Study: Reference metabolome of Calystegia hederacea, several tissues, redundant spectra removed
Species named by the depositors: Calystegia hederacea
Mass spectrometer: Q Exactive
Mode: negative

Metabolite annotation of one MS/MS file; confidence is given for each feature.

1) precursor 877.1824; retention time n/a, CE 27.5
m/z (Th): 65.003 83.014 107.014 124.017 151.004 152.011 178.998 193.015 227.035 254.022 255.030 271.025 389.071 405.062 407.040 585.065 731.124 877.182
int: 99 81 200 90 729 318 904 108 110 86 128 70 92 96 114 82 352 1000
annotation: [C4HO-] [C4H3O2-] - - - [C7H4O4-•] - [C9H5O5-] [C13H7O4-] - - - - [C22H13O8-] - - - [precursor]
ID: Ion C42H37O21-, likely [M-H]- of C42H38O21; structure open. (p = 0.93)

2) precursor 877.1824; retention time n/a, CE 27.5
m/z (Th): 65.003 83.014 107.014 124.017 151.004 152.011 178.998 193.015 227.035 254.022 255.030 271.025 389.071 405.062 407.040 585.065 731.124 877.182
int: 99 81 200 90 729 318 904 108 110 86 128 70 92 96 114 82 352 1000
annotation: [C4HO-] [C4H3O2-] - - - [C7H4O4-•] - [C9H5O5-] [C13H7O4-] - - - - [C22H13O8-] - - - [precursor]
ID: Ion C42H37O21-, likely [M-H]- of C42H38O21; structure open. (p = 0.93)

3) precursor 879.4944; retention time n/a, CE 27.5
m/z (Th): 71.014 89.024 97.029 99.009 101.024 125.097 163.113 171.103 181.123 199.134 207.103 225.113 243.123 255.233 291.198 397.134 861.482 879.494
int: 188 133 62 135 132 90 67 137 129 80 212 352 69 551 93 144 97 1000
annotation: [C3H3O2-] [C3H5O3-] [C5H5O2-] [C4H3O3-] [C4H5O3-] [C8H13O-] [C11H15O-] [C9H15O3-] [C11H17O2-] [C11H19O3-] [C12H15O3-] [C12H17O4-] - [C16H31O2-] [C18H27O3-] - - [precursor]
ID: Ion C43H75O18-, likely [M-H]- of C43H76O18; structure open. (p = 0.90)

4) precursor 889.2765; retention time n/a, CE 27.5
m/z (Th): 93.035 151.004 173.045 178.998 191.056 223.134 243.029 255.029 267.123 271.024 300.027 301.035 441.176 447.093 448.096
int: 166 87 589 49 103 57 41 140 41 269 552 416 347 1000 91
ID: Unknown.

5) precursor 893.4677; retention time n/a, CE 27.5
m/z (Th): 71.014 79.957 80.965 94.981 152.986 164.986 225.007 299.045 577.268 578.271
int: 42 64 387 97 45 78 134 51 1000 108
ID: No annotation.

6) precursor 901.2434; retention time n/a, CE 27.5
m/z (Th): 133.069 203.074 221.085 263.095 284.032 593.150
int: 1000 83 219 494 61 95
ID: No annotation.

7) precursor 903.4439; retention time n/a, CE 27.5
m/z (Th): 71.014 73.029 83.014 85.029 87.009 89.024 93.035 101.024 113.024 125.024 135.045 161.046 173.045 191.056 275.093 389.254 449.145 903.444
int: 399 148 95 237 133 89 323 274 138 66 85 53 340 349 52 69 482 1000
annotation: [C3H3O2-] [C3H5O2-] [C4H3O2-] [C4H5O2-] [C3H3O3-] [C3H5O3-] [C6H5O-] [C4H5O3-] [C5H5O3-] [C6H5O3-] [C8H7O2-] [C6H9O5-] [C7H9O5-] [C7H11O6-] [C15H15O5-] - [C22H25O10-] [precursor]
ID: Ion C40H71O22-, likely [M-H]- of C40H72O22; structure open. (p = 0.94)

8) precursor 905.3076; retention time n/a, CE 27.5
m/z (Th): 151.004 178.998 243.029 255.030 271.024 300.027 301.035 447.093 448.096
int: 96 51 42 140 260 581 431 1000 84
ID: Not annotated.

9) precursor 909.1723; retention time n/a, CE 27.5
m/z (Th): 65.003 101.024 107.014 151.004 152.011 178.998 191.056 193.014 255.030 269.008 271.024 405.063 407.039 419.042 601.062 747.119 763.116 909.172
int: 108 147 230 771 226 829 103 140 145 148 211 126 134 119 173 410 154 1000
annotation: [C4HO-] [C4H5O3-] - - [C7H4O4-•] - [C7H11O6-] - - - - [C22H13O8-] - - [C30H17O14-] - [C36H27O19-] [precursor]
ID: Ion C42H37O23-, likely [M-H]- of C42H38O23; structure open. Class: Flavonoids. (p = 0.97)

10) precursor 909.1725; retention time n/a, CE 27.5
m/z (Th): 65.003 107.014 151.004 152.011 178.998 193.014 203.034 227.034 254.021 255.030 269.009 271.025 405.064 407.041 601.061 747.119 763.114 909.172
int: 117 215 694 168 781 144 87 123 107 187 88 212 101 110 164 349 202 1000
annotation: [C4HO-] - - [C7H4O4-•] - [C9H5O5-] - - - - - - [C22H13O8-] [C21H11O9-] - - - [precursor]
ID: Ion C42H37O23-, likely [M-H]- of C42H38O23; structure open. Class: Flavonoids. (p = 0.97)

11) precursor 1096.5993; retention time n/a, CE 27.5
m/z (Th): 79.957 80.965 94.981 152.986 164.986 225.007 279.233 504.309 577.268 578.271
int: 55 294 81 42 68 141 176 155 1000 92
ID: Unassigned.

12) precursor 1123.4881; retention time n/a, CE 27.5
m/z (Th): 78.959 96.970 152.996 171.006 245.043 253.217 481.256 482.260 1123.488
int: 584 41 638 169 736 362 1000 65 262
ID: No confident match or formula.

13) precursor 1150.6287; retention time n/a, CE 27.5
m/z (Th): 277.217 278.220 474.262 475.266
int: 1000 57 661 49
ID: Not annotated.
